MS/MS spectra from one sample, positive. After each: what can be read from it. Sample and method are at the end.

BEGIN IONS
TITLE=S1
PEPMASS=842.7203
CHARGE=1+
261.2227 1 C18H29O+
287.2375 1 C20H31O+
311.2578 1 C19H35O3+
493.4241 1 C31H57O4+
519.4385 2 C33H59O4+
521.4541 6 C33H61O4+
543.4385 1 C35H59O4+
545.4551 6 C35H61O4+
547.4712 11 C35H63O4+
549.4872 1 C35H65O4+
569.4509 1
571.4699 13 C37H63O4+
573.4879 5 C37H65O4+
575.5006 1 C37H67O4+
597.4873 7 C39H65O4+
599.5037 3 C39H67O4+
601.5204 1 C39H69O4+
625.5198 2 C41H69O4+
657.5729 1
807.6866 1 C53H91O5+
825.6952 10 C53H93O6+
842.7204 100 precursor
END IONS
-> triacylglycerol; TG 50:5; C53H92O6; [M+NH4]+. Retention 9.7 min.

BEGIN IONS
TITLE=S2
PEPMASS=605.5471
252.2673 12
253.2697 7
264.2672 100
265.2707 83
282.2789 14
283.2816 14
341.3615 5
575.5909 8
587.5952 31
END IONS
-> No confident match or formula. Retention 8.4 min.

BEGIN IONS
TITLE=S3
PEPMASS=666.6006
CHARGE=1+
313.2729 12 C19H37O3+
339.2892 11 C21H39O3+
341.3046 14 C21H41O3+
365.3031 14 C23H41O3+
367.3203 11 C23H43O3+
393.3358 10 C25H45O3+
551.5038 6 C35H67O4+
631.5643 100 C41H75O4+
649.5784 7 C41H77O5+
666.5997 70 precursor
END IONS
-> Ion C41H80NO5+, likely [M+NH4]+ of C41H76O5; structure open. Class: Glycerolipids. Confidence 0.99. Retention 8.5 min.

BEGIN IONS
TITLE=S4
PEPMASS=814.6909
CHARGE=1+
184.0697 1
311.2582 1 C19H35O3+
493.4154 1
495.4402 3 C31H59O4+
515.4046 1
517.4193 1
519.4398 2 C33H59O4+
521.4612 1
541.4220 2 C35H57O4+
543.4352 5
545.4529 14 C35H61O4+
547.4692 10 C35H63O4+
549.4827 7 C35H65O4+
569.4532 2 C37H61O4+
571.4695 2 C37H63O4+
573.4809 3
575.4976 1
629.5505 2 C41H73O4+
763.5160 1
779.6367 1
797.6508 3
814.6846 100 precursor
END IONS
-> The ion is C51H92NO6+. Class: Glycerolipids. Confidence 0.99. Retention 9.6 min.

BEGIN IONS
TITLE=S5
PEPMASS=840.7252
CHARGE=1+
264.2676 14 C18H34N+
642.6504 11 C44H84NO+
655.5593 9
660.6631 43 C44H86NO2+
678.6717 6 C44H88NO3+
699.6573 5
822.7145 100 C50H96NO7+
840.7230 72 precursor
END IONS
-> Ion C50H98NO8+, likely [M+H]+ of C50H97NO8; structure open. Class: Sphingolipids. Confidence 0.99. Retention 8.8 min.

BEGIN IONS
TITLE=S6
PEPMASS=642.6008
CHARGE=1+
341.3042 19 C21H41O3+
607.5641 100 C39H75O4+
642.6014 16 precursor
END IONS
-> Ion formula probably C39H80NO5+. Retention 8.8 min.

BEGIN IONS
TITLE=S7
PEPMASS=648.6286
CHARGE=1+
252.2680 9 C17H34N+
264.2673 40 C18H34N+
282.2783 14 C18H36NO+
600.6058 7 C41H78NO+
612.6055 26 C42H78NO+
630.6146 100 C42H80NO2+
648.6252 27 precursor
END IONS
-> Level 3: Cer 18:1;O2/24:1 | C42H81NO3 | [M+H]+. Double-bond positions are not determined. Retention 8.4 min.

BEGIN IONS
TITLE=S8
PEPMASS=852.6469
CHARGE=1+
425.3982 8 C27H53O3+
647.6348 15 C43H83O3+
669.6165 8 C45H81O3+
711.6243 93 C47H83O4+
793.6053 100 C47H86O7P+
END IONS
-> PE 44:4, C49H90NO8P, [M+H]+; phosphatidylethanolamine by its class-specific fragments. Sum composition; the individual chains are not resolved. Retention 8.5 min.

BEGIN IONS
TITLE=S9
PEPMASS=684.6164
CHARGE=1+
383.3126 7 C23H43O4+
411.3453 28 C25H47O4+
439.3751 14 C27H51O4+
467.4076 22 C29H55O4+
495.4373 7 C31H59O4+
523.4697 10 C33H63O4+
529.4633 2
551.5016 13 C35H67O4+
684.6078 100 precursor
END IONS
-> Ion C41H82NO6+, likely [M+NH4]+ of C41H78O6; structure open. Class: Glycerolipids. Confidence 1.00. Retention 9.1 min.

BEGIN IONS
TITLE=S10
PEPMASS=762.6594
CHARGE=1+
184.0718 32
185.0775 4
233.1913 2 C16H25O+
313.2695 2
369.3510 4 C27H45+
489.3930 5 C31H53O4+
491.4122 3 C31H55O4+
493.4259 18 C31H57O4+
495.4388 29 C31H59O4+
517.4232 4 C33H57O4+
519.4399 8 C33H59O4+
521.4517 3 C33H61O4+
523.4700 2 C33H63O4+
545.4532 7 C35H61O4+
547.4689 4 C35H63O4+
577.5182 9 C37H69O4+
727.6535 2
762.6541 100 precursor
END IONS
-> [M+NH4]+ of TG 44:3, C47H84O6 (rule-based lipid annotation). Sum composition; the individual chains are not resolved. Retention 9.5 min.

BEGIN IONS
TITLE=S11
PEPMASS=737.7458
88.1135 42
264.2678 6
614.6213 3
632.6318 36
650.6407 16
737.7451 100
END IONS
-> Not annotated. Retention 8.9 min.

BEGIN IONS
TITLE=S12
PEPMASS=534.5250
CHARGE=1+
264.2670 10 C18H34N+
270.2767 1 C17H36NO+
282.2761 1
294.2788 5 C19H36NO+
331.2138 1
516.5140 24 C35H66NO+
517.4175 2
532.8120 1
534.5236 100 precursor
END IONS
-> [M+H-H2O]+ of Cer 18:1;O2/17:0, C35H69NO3 (rule-based lipid annotation). Double-bond positions are not determined. Retention 8.4 min.

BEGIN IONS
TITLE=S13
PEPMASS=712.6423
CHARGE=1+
411.3477 6 C25H47O4+
439.3773 29 C27H51O4+
467.4068 20 C29H55O4+
495.4391 37 C31H59O4+
523.4699 10 C33H63O4+
551.5046 11 C35H67O4+
579.5329 2 C37H71O4+
712.6428 100 precursor
END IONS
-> Level 3: TG 40:0 | C43H82O6 | [M+NH4]+. Only the total of carbons and double bonds is known. Retention 9.4 min.

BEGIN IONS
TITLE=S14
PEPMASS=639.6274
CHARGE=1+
285.2393 23
313.2715 50 C19H37O3+
369.3360 4 C23H45O3+
524.4763 5
604.5199 14
621.6148 100 C41H81O3+
639.6353 44 precursor
END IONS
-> The ion is C41H83O4+. Class: Glycerolipids. Confidence 0.94. Retention 9.6 min.

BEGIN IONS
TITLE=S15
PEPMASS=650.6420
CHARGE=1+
252.2687 12 C17H34N+
264.2676 42 C18H34N+
282.2788 18 C18H36NO+
368.3883 6 C24H50NO+
602.6226 10 C41H80NO+
614.6223 37 C42H80NO+
632.6310 100 C42H82NO2+
650.6421 23 precursor
END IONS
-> Cer 18:1;O2/24:0, C42H83NO3, [M+H]+; ceramide by its class-specific fragments. Co-elutes with S11, which gives this ion as a fragment: possibly formed in the source. Retention 8.9 min.

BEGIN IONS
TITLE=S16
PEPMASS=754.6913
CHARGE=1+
467.4071 4 C29H55O4+
481.4254 27 C30H57O4+
495.4361 19
509.4542 32 C32H61O4+
523.4726 11 C33H63O4+
537.4881 14 C34H65O4+
551.5026 6 C35H67O4+
719.6821 2
754.6904 100 precursor
END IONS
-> triacylglycerol; TG 43:0; C46H88O6; [M+NH4]+. Retention 9.8 min.

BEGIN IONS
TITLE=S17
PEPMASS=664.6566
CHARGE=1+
264.2680 18 C18H34N+
278.2838 15 C19H36N+
628.6390 9 C43H82NO+
646.6484 100 C43H84NO2+
664.6559 36 precursor
END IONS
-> Ion C43H86NO3+, likely [M+H]+ of C43H85NO3; structure open. Class: Sphingolipids. Confidence 0.99. Retention 9.0 min.

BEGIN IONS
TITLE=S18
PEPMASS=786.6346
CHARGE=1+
184.0712 1
313.2730 9 C19H37O3+
339.2868 7 C21H39O3+
367.3201 3 C23H43O3+
392.2923 9
395.3523 18 C25H47O3+
397.3701 1
420.3218 2 C22H47NO4P+
423.3831 1 C27H51O3+
436.2782 1 C21H43NO6P+
448.3541 5 C24H51NO4P+
474.3680 9 C26H53NO4P+
518.3577 1 C27H53NO6P+
645.6149 14 C43H81O3+
768.6234 2 C45H87NO6P+
786.6332 100 precursor
END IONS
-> Ion C45H89NO7P+, likely [M+H]+ of C45H88NO7P; structure open. Confidence 0.99. Retention 8.5 min.

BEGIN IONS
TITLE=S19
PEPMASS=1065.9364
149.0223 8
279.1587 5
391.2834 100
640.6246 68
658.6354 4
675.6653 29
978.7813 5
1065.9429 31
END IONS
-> Not annotated. Retention 9.2 min.

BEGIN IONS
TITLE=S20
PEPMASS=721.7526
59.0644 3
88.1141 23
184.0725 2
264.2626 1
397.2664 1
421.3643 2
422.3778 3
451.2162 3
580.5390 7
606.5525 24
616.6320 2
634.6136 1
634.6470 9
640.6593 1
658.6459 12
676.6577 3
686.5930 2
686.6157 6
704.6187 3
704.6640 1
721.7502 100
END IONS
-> Unassigned. Retention 8.9 min.

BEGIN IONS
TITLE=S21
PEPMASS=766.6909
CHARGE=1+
313.2731 2 C19H37O3+
467.4106 3 C29H55O4+
493.4244 25 C31H57O4+
495.4398 34 C31H59O4+
521.4553 27 C33H61O4+
523.4706 19 C33H63O4+
549.4865 20 C35H65O4+
551.5012 6 C35H67O4+
577.5178 2 C37H69O4+
766.6891 100 precursor
END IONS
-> Level 3: TG 44:1 | C47H88O6 | [M+NH4]+. Retention 9.8 min.

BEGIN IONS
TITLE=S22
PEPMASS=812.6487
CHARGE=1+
184.0726 1 C5H15NO4P+
311.2574 2 C19H35O3+
339.2890 15 C21H39O3+
365.3042 2 C23H41O3+
376.3948 1 C26H50N+
392.2961 1 C27H38NO+
393.3329 4 C25H45O3+
420.3225 2
421.3671 2 C27H49O3+
448.3511 1 C24H51NO4P+
462.2961 1 C23H45NO6P+
474.3688 14 C26H53NO4P+
500.3847 1 C28H55NO4P+
502.4008 2 C28H57NO4P+
516.3438 1 C27H51NO6P+
627.5317 1
632.6370 1
671.6303 11 C45H83O3+
794.6346 1
794.6873 1
812.6485 100 precursor
END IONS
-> The ion is C47H91NO7P+. Class: Glycerophospholipids. Confidence 0.98. Retention 8.6 min.

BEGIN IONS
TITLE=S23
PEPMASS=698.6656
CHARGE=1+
285.2437 5 C17H33O3+
313.2693 14
425.4009 16 C27H53O3+
453.4252 9
663.6263 100 C43H83O4+
681.6360 4 C43H85O5+
698.6641 42 precursor
END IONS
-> Ion formula probably C43H88NO5+. Retention 9.6 min.

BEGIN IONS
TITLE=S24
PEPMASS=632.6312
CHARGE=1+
252.2688 5 C17H34N+
264.2685 47 C18H34N+
282.2792 10 C18H36NO+
368.3898 2 C24H50NO+
602.6221 5 C41H80NO+
614.6223 19 C42H80NO+
632.6309 100 precursor
END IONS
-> The ion is C42H82NO2+. Class: Sphingolipids. Confidence 1.00. Retention 8.9 min.

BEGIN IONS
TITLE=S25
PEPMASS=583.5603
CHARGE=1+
285.2468 5
313.2727 46 C19H37O3+
341.3095 5
565.5578 100 C37H73O3+
566.5617 10
583.5601 28 precursor
END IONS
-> The ion is C37H75O4+. Class: Glycerolipids. Confidence 1.00. Retention 8.8 min.

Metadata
Organism or sample type: Homo sapiens
Study design: Glioblastoma stem-like cells (GSC 8-11) were transduced with lentiviral shRNA against ACADM (two hairpins) or a scrambled control to see how lipid levels change when ACADM is knocked down. Each sample was split into four replicates for lipidomics.
Genotype: ACADM knockdown (shACADM6)
Strain: GSC 8-11
Material: cultured cells
Data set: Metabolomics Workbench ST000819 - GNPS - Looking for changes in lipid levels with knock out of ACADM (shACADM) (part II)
